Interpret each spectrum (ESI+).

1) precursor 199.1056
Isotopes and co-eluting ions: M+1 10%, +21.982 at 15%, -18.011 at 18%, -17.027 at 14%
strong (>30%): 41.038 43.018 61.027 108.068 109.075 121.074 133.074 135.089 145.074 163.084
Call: Best ion formula, uncertain: C9H15N2O3+. (p = 0.89). RT = 308 s CE 20.
Peaks:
  m/z 41.038 C3H5+ (C6H10N2O3 lost)
  m/z 43.018 C2H3O+ (C7H12N2O2 lost)
  m/z 61.027 C2H5O2+ (C7H10N2O lost)
  m/z 109.075 C6H9N2+ (C3H6O3 lost)
  m/z 121.074 C7H9N2+ (C2H6O3 lost)
  m/z 133.074 C8H9N2+ (CH6O3 lost)
  m/z 135.089 C8H11N2+ (CH2O2 + H2O lost)
  m/z 145.074 C9H9N2+ (3 H2O lost)
  m/z 163.084 C9H11N2O+ (2 H2O lost)

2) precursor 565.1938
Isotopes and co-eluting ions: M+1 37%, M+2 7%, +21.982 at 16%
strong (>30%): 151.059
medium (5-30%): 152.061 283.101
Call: Composition C22H29N8O10+; not identified further. (p = 0.90). RT = 308 s CE 20.
Structure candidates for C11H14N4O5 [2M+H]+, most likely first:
  6-O-methylinosine, COc1ncnc2c1ncn2C1OC(CO)C(O)C1O 0.30
  1-Methylinosine, Cn1cnc2c(ncn2C2OC(CO)C(O)C2O)c1=O 0.12
  dehydrocoformycin, O=C1CNC=Nc2c1ncn2C1OC(CO)C(O)C1O 0.03
  not listed 0.55

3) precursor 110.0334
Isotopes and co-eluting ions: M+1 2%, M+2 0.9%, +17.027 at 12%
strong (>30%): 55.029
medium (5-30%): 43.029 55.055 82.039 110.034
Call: Composition C4H4N3O+; not identified further. Possibly formed in the source. (p = 1.00). RT = 309 s CE 20.
Peaks:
  m/z 55.029 C2H3N2+ (C2HNO lost)
  m/z 82.039 C3H4N3+ (CO lost)
  m/z 110.034 precursor

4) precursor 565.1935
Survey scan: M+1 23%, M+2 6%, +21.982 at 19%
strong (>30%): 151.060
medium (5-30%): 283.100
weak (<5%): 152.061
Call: Composition C22H29N8O10+; not identified further. (p = 0.90). RT = 309 s CE 20.
Structure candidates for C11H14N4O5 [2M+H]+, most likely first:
  6-O-methylinosine, COc1ncnc2c1ncn2C1OC(CO)C(O)C1O 0.30
  1-Methylinosine, Cn1cnc2c(ncn2C2OC(CO)C(O)C2O)c1=O 0.12
  dehydrocoformycin, O=C1CNC=Nc2c1ncn2C1OC(CO)C(O)C1O 0.03
  not listed 0.55

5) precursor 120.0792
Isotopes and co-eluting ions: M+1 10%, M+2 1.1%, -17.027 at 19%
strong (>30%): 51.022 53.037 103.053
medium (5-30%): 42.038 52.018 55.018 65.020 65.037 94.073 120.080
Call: Composition C8H10N+; not identified further. (p = 1.00). RT = 309 s CE 20.
Peaks:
  m/z 51.022 C4H3+ (C4H7N lost)
  m/z 52.018 C3H2N+ (C5H8 lost)
  m/z 53.037 C4H5+ (C4H5N lost)
  m/z 65.037 C5H5+ (C3H5N lost)
  m/z 103.053 C8H7+ (NH3 lost)
  m/z 120.080 precursor

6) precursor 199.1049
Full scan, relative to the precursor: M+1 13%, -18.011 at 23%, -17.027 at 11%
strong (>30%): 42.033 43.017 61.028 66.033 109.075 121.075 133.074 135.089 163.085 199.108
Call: C9H15N2O3+; most likely C9H14N2O3 as [M+H]+. No structure assigned. Class: Diazines. (p = 0.92). RT = 309 s CE 20.
Peaks:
  m/z 42.033 C2H4N+ (C7H11NO3 lost)
  m/z 43.017 C2H3O+ (C7H12N2O2 lost)
  m/z 61.028 C2H5O2+ (C7H10N2O lost)
  m/z 66.033 C4H4N+ (C5H11NO3 lost)
  m/z 109.075 C6H9N2+ (C3H6O3 lost)
  m/z 121.075 C7H9N2+ (C2H6O3 lost)
  m/z 133.074 C8H9N2+ (CH6O3 lost)
  m/z 135.089 C8H11N2+ (CH2O2 + H2O lost)
  m/z 163.085 C9H11N2O+ (2 H2O lost)
  m/z 199.108 precursor
Structure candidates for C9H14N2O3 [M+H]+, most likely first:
  2-Methyl-3-(2',3',4'-trihydroxybutyl)pyrazine, Cc1nccnc1CC(O)C(O)CO 0.28
  4-(6-methylpyrazin-2-yl)butane-1,2,3-triol, Cc1cncc(CC(O)C(O)CO)n1 0.14
  not listed 0.58

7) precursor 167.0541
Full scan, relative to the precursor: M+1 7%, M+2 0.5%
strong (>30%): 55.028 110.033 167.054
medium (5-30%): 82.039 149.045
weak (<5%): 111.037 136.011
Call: C6H7N4O2+; most likely C6H6N4O2 as [M+H]+. No structure assigned. Class: Imidazopyrimidines. (p = 0.99). RT = 311 s CE 20.
Peaks:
  m/z 55.028 C2H3N2+ (C4H4N2O2 lost)
  m/z 82.039 C3H4N3+ (C3H3NO2 lost)
  m/z 110.033 C4H4N3O+ (C2H3NO lost)
  m/z 149.045 C6H5N4O+ (H2O lost)
  m/z 167.054 precursor
Structure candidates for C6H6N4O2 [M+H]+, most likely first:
  3-imino-5-methylpyrrolo[3,4-c]pyrazole-4,6-diol, Cn1c(O)c2c(c1O)C(=N)N=N2 0.09
  Cn1c(O)c2[nH]cnc2nc1=O (in silico) 0.07
  3-Methylxanthine, Cn1c(=O)[nH]c(=O)c2[nH]cnc21 0.05
  5-hydroxy-4,7-dihydro-1H-imidazo[4,5-e][1,4]diazepin-8-one, O=C1NC=C(O)Nc2nc[nH]c21 0.05
  not listed 0.74

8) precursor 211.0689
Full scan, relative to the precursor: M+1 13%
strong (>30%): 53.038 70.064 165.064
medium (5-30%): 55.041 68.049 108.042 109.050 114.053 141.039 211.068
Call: C9H11N2O4+; most likely C9H10N2O4 as [M+H]+. No structure assigned. Class: Carboxylic acids and derivatives. (p = 0.95). RT = 311 s CE 20.
Peaks:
  m/z 53.038 C4H5+ (C5H6N2O4 lost)
  m/z 68.049 C4H6N+ (C5H5NO4 lost)
  m/z 70.064 C4H8N+ (C5H3NO4 lost)
  m/z 114.053 C5H8NO2+ (C4H3NO2 lost)
  m/z 165.064 C8H9N2O2+ (CH2O2 lost)

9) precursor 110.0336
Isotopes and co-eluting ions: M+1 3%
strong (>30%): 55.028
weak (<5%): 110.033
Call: Composition C4H4N3O+; not identified further. Possibly formed in the source. (p = 1.00). RT = 311 s CE 20.
Peaks:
  m/z 55.028 C2H3N2+ (C2HNO lost)
  m/z 110.033 precursor

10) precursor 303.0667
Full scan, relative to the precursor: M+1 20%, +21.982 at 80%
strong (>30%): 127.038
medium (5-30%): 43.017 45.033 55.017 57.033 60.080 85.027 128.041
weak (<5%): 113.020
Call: C12H15O9+; most likely C12H14O9 as [M+H]+. No structure assigned. Class: Organooxygen compounds. (p = 0.95). RT = 314 s CE 20.
Peaks:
  m/z 43.017 C2H3O+
  m/z 45.033 C2H5O+
  m/z 55.017 C3H3O+
  m/z 57.033 C3H5O+
  m/z 85.027 C4H5O2+
  m/z 127.038 C6H7O3+ (C6H8O6 lost)

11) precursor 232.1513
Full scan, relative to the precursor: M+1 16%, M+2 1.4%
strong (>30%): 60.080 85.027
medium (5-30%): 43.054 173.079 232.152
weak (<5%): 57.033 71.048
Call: Composition C11H22NO4+; not identified further. (p = 0.92). RT = 316 s CE 20.
Peaks:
  m/z 43.054 C3H7+ (C8H15NO4 lost)
  m/z 57.033 C3H5O+ (C8H17NO3 lost)
  m/z 60.080 C3H10N+ (C8H12O4 lost)
  m/z 71.048 C4H7O+ (C7H15NO3 lost)
  m/z 85.027 C4H5O2+ (C7H17NO2 lost)
  m/z 173.079 C8H13O4+ (C3H9N lost)
  m/z 232.152 precursor

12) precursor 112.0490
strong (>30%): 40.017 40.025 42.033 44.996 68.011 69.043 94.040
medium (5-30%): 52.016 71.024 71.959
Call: C4H6N3O+; most likely C4H5N3O as [M+H]+. No structure assigned. (p = 0.91). RT = 318 s CE 20.
Peaks:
  m/z 40.017 C2H2N+ (C2H4N2O lost)
  m/z 42.033 C2H4N+ (C2H2N2O lost)
  m/z 68.011 C3H2NO+ (CH4N2 lost)
  m/z 69.043 C3H5N2+ (HNCO lost)
  m/z 71.024 C2H3N2O+ (C2H3N lost)
  m/z 94.040 C4H4N3+ (H2O lost)
Structure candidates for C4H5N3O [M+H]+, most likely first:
  Cytosine, N=c1ccnc(O)[nH]1 0.43
  not listed 0.57

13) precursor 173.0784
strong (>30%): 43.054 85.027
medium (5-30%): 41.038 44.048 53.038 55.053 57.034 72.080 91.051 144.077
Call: Composition C8H13O4+; not identified further. Possibly formed in the source. (p = 1.00). RT = 318 s CE 20.
Peaks:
  m/z 41.038 C3H5+ (C5H8O4 lost)
  m/z 43.054 C3H7+ (C5H6O4 lost)
  m/z 53.038 C4H5+ (C4H8O4 lost)
  m/z 55.053 C4H7+ (C4H6O4 lost)
  m/z 57.034 C3H5O+ (C5H8O3 lost)
  m/z 85.027 C4H5O2+ (C4H8O2 lost)

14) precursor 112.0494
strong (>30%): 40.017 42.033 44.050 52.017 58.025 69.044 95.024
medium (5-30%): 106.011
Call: Composition C4H6N3O+; not identified further. (p = 1.00). RT = 318 s CE 20.
Peaks:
  m/z 40.017 C2H2N+ (C2H4N2O lost)
  m/z 42.033 C2H4N+ (C2H2N2O lost)
  m/z 44.050 C2H6N+ (C2N2O lost)
  m/z 52.017 C3H2N+ (CH4N2O lost)
  m/z 69.044 C3H5N2+ (HNCO lost)
  m/z 95.024 C4H3N2O+ (NH3 lost)

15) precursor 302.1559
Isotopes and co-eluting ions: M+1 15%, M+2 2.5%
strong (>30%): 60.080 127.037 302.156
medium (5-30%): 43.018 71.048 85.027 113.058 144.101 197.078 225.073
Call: C14H24NO6+; most likely C14H23NO6 as [M+H]+. No structure assigned. Class: Fatty Acyls. (p = 0.90). RT = 319 s CE 20.
Peaks:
  m/z 43.018 C2H3O+
  m/z 60.080 C3H10N+
  m/z 71.048 C4H7O+
  m/z 85.027 C4H5O2+
  m/z 113.058 C6H9O2+ (C8H15NO4 lost)
  m/z 127.037 C6H7O3+ (C8H17NO3 lost)
  m/z 144.101 C7H14NO2+ (C7H10O4 lost)
  m/z 197.078 C10H13O4+ (C4H11NO2 lost)
  m/z 225.073 C11H13O5+ (C3H11NO lost)
  m/z 302.156 precursor

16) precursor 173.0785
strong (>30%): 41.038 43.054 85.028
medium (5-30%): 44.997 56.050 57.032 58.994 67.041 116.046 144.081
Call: Composition C8H13O4+; not identified further. Possibly formed in the source. (p = 1.00). RT = 319 s CE 20.
Peaks:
  m/z 41.038 C3H5+ (C5H8O4 lost)
  m/z 43.054 C3H7+ (C5H6O4 lost)
  m/z 44.997 CHO2+ (C7H12O2 lost)
  m/z 57.032 C3H5O+ (C5H8O3 lost)
  m/z 85.028 C4H5O2+ (C4H8O2 lost)

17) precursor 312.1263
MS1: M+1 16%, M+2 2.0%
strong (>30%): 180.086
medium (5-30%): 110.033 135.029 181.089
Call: Composition C12H18N5O5+; not identified further. Class: Purine nucleosides. (p = 1.00). RT = 325 s CE 20.
Peaks:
  m/z 110.033 C4H4N3O+

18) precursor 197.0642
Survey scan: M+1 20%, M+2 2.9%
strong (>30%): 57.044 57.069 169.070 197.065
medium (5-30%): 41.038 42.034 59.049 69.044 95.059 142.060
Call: C7H9N4O3+; most likely C7H8N4O3 as [M+H]+. No structure assigned. Class: Imidazopyrimidines. (p = 0.96). RT = 325 s CE 20.
Peaks:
  m/z 41.038 C3H5+ (C4H4N4O3 lost)
  m/z 42.034 C2H4N+ (C5H5N3O3 lost)
  m/z 57.044 C2H5N2+ (C5H4N2O3 lost)
  m/z 57.069 C4H9+ (C3N4O3 lost)
  m/z 59.049 C3H7O+ (C4H2N4O2 lost)
  m/z 69.044 C3H5N2+ (C4H4N2O3 lost)
  m/z 95.059 C5H7N2+ (C2H2N2O3 lost)
  m/z 142.060 C5H8N3O2+ (C2HNO lost)
  m/z 169.070 C6H9N4O2+ (CO lost)
  m/z 197.065 precursor
Structure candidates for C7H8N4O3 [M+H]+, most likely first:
  1,3-dimethyluric acid, Cn1c(=O)c2[nH]c(=O)[nH]c2n(C)c1=O 0.44
  1,9-dimethyluric acid, Cn1c(=O)[nH]c2c([nH]c(=O)n2C)c1=O 0.07
  CN1C(=O)NC2=NC(=O)N(C)C2C1=O 0.04
  not listed 0.45

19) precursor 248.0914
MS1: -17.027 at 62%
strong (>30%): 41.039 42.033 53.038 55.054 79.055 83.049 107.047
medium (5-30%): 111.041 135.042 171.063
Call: C13H14NO4+ fits the precursor and fragments; [M+H]+ of C13H13NO4. Structure not assigned. RT = 325 s CE 20.
Peaks:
  m/z 41.039 C3H5+
  m/z 42.033 C2H4N+
  m/z 53.038 C4H5+ (C9H9NO4 lost)
  m/z 55.054 C4H7+ (C9H7NO4 lost)
  m/z 79.055 C6H7+ (C7H7NO4 lost)
  m/z 83.049 C5H7O+ (C8H7NO3 lost)
  m/z 107.047 C7H7O+ (C6H7NO3 lost)
  m/z 135.042 C8H7O2+ (C5H7NO2 lost)
  m/z 171.063 C8H11O4+ (C5H3N lost)

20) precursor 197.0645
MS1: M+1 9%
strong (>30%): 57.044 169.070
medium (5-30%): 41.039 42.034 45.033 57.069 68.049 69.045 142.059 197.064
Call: C7H9N4O3+; most likely C7H8N4O3 as [M+H]+. No structure assigned. Class: Imidazopyrimidines. (p = 0.96). RT = 326 s CE 20.
Peaks:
  m/z 41.039 C3H5+ (C4H4N4O3 lost)
  m/z 42.034 C2H4N+ (C5H5N3O3 lost)
  m/z 45.033 C2H5O+ (C5H4N4O2 lost)
  m/z 57.044 C2H5N2+ (C5H4N2O3 lost)
  m/z 57.069 C4H9+ (C3N4O3 lost)
  m/z 68.049 C4H6N+ (C3H3N3O3 lost)
  m/z 69.045 C3H5N2+ (C4H4N2O3 lost)
  m/z 142.059 C5H8N3O2+ (C2HNO lost)
  m/z 169.070 C6H9N4O2+ (CO lost)
  m/z 197.064 precursor
Structure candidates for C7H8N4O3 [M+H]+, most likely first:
  1,3-dimethyluric acid, Cn1c(=O)c2[nH]c(=O)[nH]c2n(C)c1=O 0.44
  1,9-dimethyluric acid, Cn1c(=O)[nH]c2c([nH]c(=O)n2C)c1=O 0.07
  CN1C(=O)NC2=NC(=O)N(C)C2C1=O 0.04
  not listed 0.45

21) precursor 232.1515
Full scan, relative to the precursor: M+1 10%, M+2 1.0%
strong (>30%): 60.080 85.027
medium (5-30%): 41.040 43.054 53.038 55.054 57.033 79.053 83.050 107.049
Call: acylcarnitine; CAR 4:0; C11H21NO4; [M+H]+. RT = 326 s CE 20.
Peaks:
  m/z 41.040 C3H5+ (C8H17NO4 lost)
  m/z 43.054 C3H7+ (C8H15NO4 lost)
  m/z 53.038 C4H5+ (C7H17NO4 lost)
  m/z 55.054 C4H7+ (C7H15NO4 lost)
  m/z 57.033 C3H5O+ (C8H17NO3 lost)
  m/z 60.080 C3H10N+ (C8H12O4 lost)
  m/z 79.053 C6H7+ (C5H15NO4 lost)
  m/z 83.050 C5H7O+ (C6H15NO3 lost)
  m/z 85.027 C4H5O2+ (C7H17NO2 lost)
  m/z 107.049 C7H7O+ (C4H15NO3 lost)

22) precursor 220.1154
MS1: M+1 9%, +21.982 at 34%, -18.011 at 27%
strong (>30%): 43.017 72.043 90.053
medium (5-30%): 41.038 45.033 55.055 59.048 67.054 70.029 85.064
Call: C9H18NO5+; most likely C9H17NO5 as [M+H]+. No structure assigned. (p = 0.96). RT = 327 s CE 20.
Peaks:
  m/z 41.038 C3H5+ (C6H13NO5 lost)
  m/z 43.017 C2H3O+ (C7H15NO4 lost)
  m/z 45.033 C2H5O+ (C7H13NO4 lost)
  m/z 55.055 C4H7+ (C5H11NO5 lost)
  m/z 59.048 C3H7O+ (C6H11NO4 lost)
  m/z 67.054 C5H7+ (C4H11NO5 lost)
  m/z 70.029 C3H4NO+ (C6H14O4 lost)
  m/z 72.043 C3H6NO+ (C6H12O4 lost)
  m/z 85.064 C5H9O+ (C4H9NO4 lost)
  m/z 90.053 C3H8NO2+ (C6H10O3 lost)
Structure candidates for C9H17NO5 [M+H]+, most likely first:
  pantothenic acid, CC(C)(CO)C(O)C(=O)NCCC(=O)O 0.22
  not listed 0.78

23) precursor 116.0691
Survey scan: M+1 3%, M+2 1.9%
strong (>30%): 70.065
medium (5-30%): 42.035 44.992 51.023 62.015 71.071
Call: Composition C5H10NO2+; not identified further. Possibly formed in the source. (p = 0.97). RT = 328 s CE 20.
Peaks:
  m/z 42.035 C2H4N+ (C3H6O2 lost)
  m/z 51.023 C4H3+ (CH7NO2 lost)
  m/z 70.065 C4H8N+ (CH2O2 lost)

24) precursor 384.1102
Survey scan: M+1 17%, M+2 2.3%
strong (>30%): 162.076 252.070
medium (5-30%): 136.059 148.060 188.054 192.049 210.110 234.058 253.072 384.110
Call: Best structure, with high confidence: S-N6-succinyladenosine, O=C(O)CC(Nc1ncnc2c1ncn2C1OC(CO)C(O)C1O)C(=O)O (C14H17N5O8, [M+H]+). (p = 0.94). RT = 328 s CE 20.
Structure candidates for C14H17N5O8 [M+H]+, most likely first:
  S-N6-succinyladenosine, O=C(O)CC(Nc1ncnc2c1ncn2C1OC(CO)C(O)C1O)C(=O)O 0.94
  not listed 0.06

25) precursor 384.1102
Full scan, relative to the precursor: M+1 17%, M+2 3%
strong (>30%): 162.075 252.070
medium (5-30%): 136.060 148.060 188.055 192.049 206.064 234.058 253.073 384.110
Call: Best structure, with high confidence: S-N6-succinyladenosine, O=C(O)CC(Nc1ncnc2c1ncn2C1OC(CO)C(O)C1O)C(=O)O (C14H17N5O8, [M+H]+). (p = 0.95). RT = 328 s CE 20.
Peaks:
  m/z 234.058 C8H12NO7+ (C6H6N4O lost)
  m/z 384.110 precursor
Structure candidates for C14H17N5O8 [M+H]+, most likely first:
  S-N6-succinyladenosine, O=C(O)CC(Nc1ncnc2c1ncn2C1OC(CO)C(O)C1O)C(=O)O 0.95
  not listed 0.05

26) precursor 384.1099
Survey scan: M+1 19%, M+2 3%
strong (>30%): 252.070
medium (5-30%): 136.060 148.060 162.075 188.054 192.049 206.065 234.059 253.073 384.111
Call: Best structure, with high confidence: S-N6-succinyladenosine, O=C(O)CC(Nc1ncnc2c1ncn2C1OC(CO)C(O)C1O)C(=O)O (C14H17N5O8, [M+H]+). Class: Purine nucleosides. (p = 0.96). RT = 331 s CE 20.
Structure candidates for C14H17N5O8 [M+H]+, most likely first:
  S-N6-succinyladenosine, O=C(O)CC(Nc1ncnc2c1ncn2C1OC(CO)C(O)C1O)C(=O)O 0.96
  not listed 0.04

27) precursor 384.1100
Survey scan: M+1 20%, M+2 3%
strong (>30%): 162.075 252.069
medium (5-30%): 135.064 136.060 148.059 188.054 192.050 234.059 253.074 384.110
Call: Best structure, with high confidence: S-N6-succinyladenosine, O=C(O)CC(Nc1ncnc2c1ncn2C1OC(CO)C(O)C1O)C(=O)O (C14H17N5O8, [M+H]+). Class: Purine nucleosides. (p = 0.96). RT = 331 s CE 20.
Structure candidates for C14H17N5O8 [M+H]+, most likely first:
  S-N6-succinyladenosine, O=C(O)CC(Nc1ncnc2c1ncn2C1OC(CO)C(O)C1O)C(=O)O 0.96
  not listed 0.04

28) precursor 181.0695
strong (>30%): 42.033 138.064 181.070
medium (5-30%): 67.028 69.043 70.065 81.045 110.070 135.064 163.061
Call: Composition C7H9N4O2+; not identified further. Class: Imidazopyrimidines. (p = 1.00). RT = 331 s CE 20.
Peaks:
  m/z 42.033 C2H4N+ (C5H5N3O2 lost)
  m/z 67.028 C3H3N2+ (C4H6N2O2 lost)
  m/z 69.043 C3H5N2+ (C4H4N2O2 lost)
  m/z 70.065 C4H8N+ (C3HN3O2 lost)
  m/z 81.045 C4H5N2+ (C3H4N2O2 lost)
  m/z 110.070 C5H8N3+ (C2HNO2 lost)
  m/z 135.064 C6H7N4+ (CH2O2 lost)
  m/z 138.064 C6H8N3O+ (HNCO lost)
  m/z 163.061 C7H7N4O+ (H2O lost)
  m/z 181.070 precursor

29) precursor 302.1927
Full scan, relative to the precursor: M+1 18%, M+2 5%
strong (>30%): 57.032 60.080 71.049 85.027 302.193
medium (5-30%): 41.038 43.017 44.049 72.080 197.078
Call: Level 3: CAR 8:1;O | C15H27NO5 | [M+H]+. RT = 332 s CE 20.
Peaks:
  m/z 41.038 C3H5+
  m/z 43.017 C2H3O+
  m/z 44.049 C2H6N+
  m/z 57.032 C3H5O+
  m/z 60.080 C3H10N+
  m/z 71.049 C4H7O+
  m/z 72.080 C4H10N+
  m/z 85.027 C4H5O2+
  m/z 302.193 precursor

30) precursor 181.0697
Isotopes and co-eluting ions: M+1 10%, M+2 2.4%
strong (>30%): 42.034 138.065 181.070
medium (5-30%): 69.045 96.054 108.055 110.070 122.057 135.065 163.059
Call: Composition C7H9N4O2+; not identified further. Class: Imidazopyrimidines. (p = 1.00). RT = 332 s CE 20.
Peaks:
  m/z 42.034 C2H4N+ (C5H5N3O2 lost)
  m/z 69.045 C3H5N2+ (C4H4N2O2 lost)
  m/z 96.054 C4H6N3+ (C3H3NO2 lost)
  m/z 108.055 C5H6N3+ (C2H3NO2 lost)
  m/z 110.070 C5H8N3+ (C2HNO2 lost)
  m/z 135.065 C6H7N4+ (CH2O2 lost)
  m/z 138.065 C6H8N3O+ (HNCO lost)
  m/z 163.059 C7H7N4O+ (H2O lost)
  m/z 181.070 precursor

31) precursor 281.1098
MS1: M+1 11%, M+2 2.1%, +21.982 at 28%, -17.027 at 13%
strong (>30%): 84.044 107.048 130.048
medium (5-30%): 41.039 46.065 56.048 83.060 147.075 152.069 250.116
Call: Level 3: related to the [M+H]+ ion of Phenylacetylglutamine, NC(=O)CCC(NC(=O)Cc1ccccc1)C(=O)O, with +O (+15.9949 Da). 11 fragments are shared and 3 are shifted. Likely C13H16N2O5, observed as [M+H]+. Treat the relationship as a lead only. RT = 333 s CE 20.
Peaks:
  m/z 41.039 C3H5+
  m/z 56.048 C3H6N+
  m/z 83.060 C4H7N2+ (C9H10O5 lost)
  m/z 84.044 C4H6NO+ (C9H11NO4 lost)
  m/z 107.048 C7H7O+ (C6H10N2O4 lost)
  m/z 130.048 C5H8NO3+ (C8H9NO2 lost)
  m/z 147.075 C5H11N2O3+ (C8H6O2 lost)
  m/z 152.069 C8H10NO2+ (C5H7NO3 lost)

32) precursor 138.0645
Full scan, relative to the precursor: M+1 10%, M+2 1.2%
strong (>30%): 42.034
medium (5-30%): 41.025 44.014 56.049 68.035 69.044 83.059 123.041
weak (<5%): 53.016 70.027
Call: C6H8N3O+; most likely C6H7N3O as [M+H]+. No structure assigned. (p = 0.92). RT = 333 s CE 20.
Peaks:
  m/z 42.034 C2H4N+ (C4H4N2O lost)
  m/z 44.014 CH2NO+ (C5H6N2 lost)
  m/z 56.049 C3H6N+ (C3H2N2O lost)
  m/z 69.044 C3H5N2+ (C3H3NO lost)
  m/z 70.027 C3H4NO+ (C3H4N2 lost)
  m/z 83.059 C4H7N2+ (C2HNO lost)

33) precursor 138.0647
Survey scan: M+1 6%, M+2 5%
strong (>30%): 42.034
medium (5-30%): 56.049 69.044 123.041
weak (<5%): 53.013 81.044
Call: C6H8N3O+; most likely C6H7N3O as [M+H]+. No structure assigned. (p = 0.94). RT = 334 s CE 20.
Peaks:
  m/z 42.034 C2H4N+ (C4H4N2O lost)
  m/z 53.013 C2HN2+ (C4H7NO lost)
  m/z 56.049 C3H6N+ (C3H2N2O lost)
  m/z 69.044 C3H5N2+ (C3H3NO lost)
  m/z 81.044 C4H5N2+ (C2H3NO lost)

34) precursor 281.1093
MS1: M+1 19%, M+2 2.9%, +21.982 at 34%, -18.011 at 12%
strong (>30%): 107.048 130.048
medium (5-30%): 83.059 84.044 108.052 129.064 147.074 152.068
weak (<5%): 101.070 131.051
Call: C13H17N2O5+; most likely C13H16N2O5 as [M+H]+. No structure assigned. Class: Carboxylic acids and derivatives. (p = 1.00). RT = 335 s CE 20.
Peaks:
  m/z 83.059 C4H7N2+ (C9H10O5 lost)
  m/z 84.044 C4H6NO+ (C9H11NO4 lost)
  m/z 101.070 C4H9N2O+ (C9H8O4 lost)
  m/z 107.048 C7H7O+ (C6H10N2O4 lost)
  m/z 129.064 C5H9N2O2+ (C8H8O3 lost)
  m/z 130.048 C5H8NO3+ (C8H9NO2 lost)
  m/z 147.074 C5H11N2O3+ (C8H6O2 lost)
  m/z 152.068 C8H10NO2+ (C5H7NO3 lost)
Structure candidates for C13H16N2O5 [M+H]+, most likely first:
  NC(=O)CCC(NC(=O)Cc1ccc(O)cc1)C(=O)O (in silico) 0.21
  3-hydroxyphenylacetoylglutamine, NC(=O)CCC(NC(=O)Cc1cccc(O)c1)C(=O)O 0.08
  not listed 0.71

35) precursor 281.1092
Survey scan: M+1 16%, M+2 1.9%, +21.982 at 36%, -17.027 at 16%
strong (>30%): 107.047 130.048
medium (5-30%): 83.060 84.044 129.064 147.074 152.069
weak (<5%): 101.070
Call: C13H17N2O5+; most likely C13H16N2O5 as [M+H]+. No structure assigned. Class: Carboxylic acids and derivatives. (p = 1.00). RT = 336 s CE 20.
Peaks:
  m/z 83.060 C4H7N2+ (C9H10O5 lost)
  m/z 84.044 C4H6NO+ (C9H11NO4 lost)
  m/z 101.070 C4H9N2O+ (C9H8O4 lost)
  m/z 107.047 C7H7O+ (C6H10N2O4 lost)
  m/z 129.064 C5H9N2O2+ (C8H8O3 lost)
  m/z 130.048 C5H8NO3+ (C8H9NO2 lost)
  m/z 147.074 C5H11N2O3+ (C8H6O2 lost)
  m/z 152.069 C8H10NO2+ (C5H7NO3 lost)
Structure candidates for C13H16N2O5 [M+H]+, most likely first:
  NC(=O)CCC(NC(=O)Cc1ccc(O)cc1)C(=O)O (in silico) 0.21
  3-hydroxyphenylacetoylglutamine, NC(=O)CCC(NC(=O)Cc1cccc(O)c1)C(=O)O 0.08
  not listed 0.71

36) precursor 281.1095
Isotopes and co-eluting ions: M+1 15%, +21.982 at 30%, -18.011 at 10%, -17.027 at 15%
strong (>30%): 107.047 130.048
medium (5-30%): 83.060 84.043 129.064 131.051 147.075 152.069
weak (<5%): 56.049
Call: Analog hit: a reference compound | NC(=O)CCC(NC(=O)CCc1ccccc1)C(=O)O | [M+H]+ | delta +1.9793 | +O -CH2. (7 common, 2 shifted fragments) Ion C13H17N2O5+, neutral C13H16N2O5. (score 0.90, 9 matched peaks). RT = 336 s CE 20.
Peaks:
  m/z 83.060 C4H7N2+ (C9H10O5 lost)
  m/z 84.043 C4H6NO+ (C9H11NO4 lost)
  m/z 107.047 C7H7O+ (C6H10N2O4 lost)
  m/z 129.064 C5H9N2O2+ (C8H8O3 lost)
  m/z 130.048 C5H8NO3+ (C8H9NO2 lost)
  m/z 147.075 C5H11N2O3+ (C8H6O2 lost)
  m/z 152.069 C8H10NO2+ (C5H7NO3 lost)

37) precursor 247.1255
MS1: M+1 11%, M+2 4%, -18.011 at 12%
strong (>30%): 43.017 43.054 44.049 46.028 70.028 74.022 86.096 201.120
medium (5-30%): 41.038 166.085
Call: C10H19N2O5+; most likely C10H18N2O5 as [M+H]+. No structure assigned. (p = 0.97). RT = 337 s CE 20.
Peaks:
  m/z 41.038 C3H5+
  m/z 43.017 C2H3O+
  m/z 43.054 C3H7+
  m/z 44.049 C2H6N+
  m/z 46.028 CH4NO+
  m/z 70.028 C3H4NO+ (C7H15NO4 lost)
  m/z 74.022 C2H4NO2+ (C8H15NO3 lost)
  m/z 86.096 C5H12N+ (C5H7NO5 lost)
  m/z 166.085 C9H12NO2+ (CH7NO3 lost)
  m/z 201.120 C9H17N2O3+ (CH2O2 lost)
Structure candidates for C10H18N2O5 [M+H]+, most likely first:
  beta-Aspartylleucine, CC(C)CC(NC(=O)CC(N)C(=O)O)C(=O)O 0.35
  not listed 0.65

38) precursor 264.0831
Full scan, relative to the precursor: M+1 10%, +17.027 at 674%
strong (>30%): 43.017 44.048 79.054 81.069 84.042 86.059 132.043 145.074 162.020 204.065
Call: Composition C13H14NO5+; not identified further. Another ion of the same compound would help confirm this. (p = 0.91). RT = 337 s CE 20.
Peaks:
  m/z 43.017 C2H3O+
  m/z 44.048 C2H6N+
  m/z 79.054 C6H7+ (C7H7NO5 lost)
  m/z 81.069 C6H9+ (C7H5NO5 lost)
  m/z 86.059 C4H8NO+ (C9H6O4 lost)
  m/z 132.043 C8H6NO+ (C5H8O4 lost)
  m/z 204.065 C11H10NO3+ (C2H4O2 lost)

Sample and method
Sample origin: Homo sapiens
MS platform: Bruker TIMS tof MS
Study design: Evaluates filter aided sample preparation (FASP) as a way to isolate both protein and metabolite fractions from one urine sample. Metabolite profiles of FASP filtrate and FASP residue (concentrate) are compared with untreated raw urine by LC-MS.
Sample: extract: FASP filtrate; material: urine; chromatography: Reversed phase; Bruker Intensity Solo 1.8 C18-2 (2.1 × 100 mm 1.8 μm 90 Å); factor: Metabolite peak Area; sample source: Urine
Data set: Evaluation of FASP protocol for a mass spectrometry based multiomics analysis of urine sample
